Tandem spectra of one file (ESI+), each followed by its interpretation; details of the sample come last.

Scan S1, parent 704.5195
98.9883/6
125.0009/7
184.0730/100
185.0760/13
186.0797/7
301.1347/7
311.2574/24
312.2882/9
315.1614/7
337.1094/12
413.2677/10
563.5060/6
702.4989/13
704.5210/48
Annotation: Ion formula C38H75NO8P+; adduct and structure open. RT = 10.4 min.
Fragment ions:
  704.5210 C38H75NO8P+ (precursor)
  563.5060 C36H67O4+
  413.2677 C19H42O7P+
  315.1614 C19H23O4+
  312.2882 C19H38NO2+
  311.2574 C19H35O3+
  184.0730 C5H15NO4P+
  125.0009 C2H6O4P+

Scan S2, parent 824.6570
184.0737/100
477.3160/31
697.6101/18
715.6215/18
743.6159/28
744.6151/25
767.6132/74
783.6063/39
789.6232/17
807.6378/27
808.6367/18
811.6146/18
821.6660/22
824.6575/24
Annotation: ether phosphatidylcholine; PC O-40:4; C48H90NO7P; [M+H]+. RT = 10.4 min.
Fragment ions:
  824.6575 C48H91NO7P+ (precursor)
  789.6232 C48H86O6P+ loss of H2O + NH3
  184.0737 C5H15NO4P+

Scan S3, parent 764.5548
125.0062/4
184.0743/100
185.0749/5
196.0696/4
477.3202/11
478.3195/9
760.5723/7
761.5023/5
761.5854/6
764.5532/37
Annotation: [M+H]+ of PC O-36:6, C44H78NO7P (rule-based lipid annotation). RT = 10.3 min.
Fragment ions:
  764.5532 C44H79NO7P+ (precursor)
  184.0743 C5H15NO4P+

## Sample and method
Species: Tunicata
Acquired on: Bruker Maxis qTOF
Preparation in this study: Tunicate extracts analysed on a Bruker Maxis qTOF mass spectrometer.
Study design: Extracts of South African tunicates were profiled by LC-MS/MS for molecular networking. The runs are individual collected specimens with no designed comparison.
Setting: South Africa marine collection
Method: Bruker Maxis qTOF
Material: tunicate extract
Dataset: South African Tunicate Collection
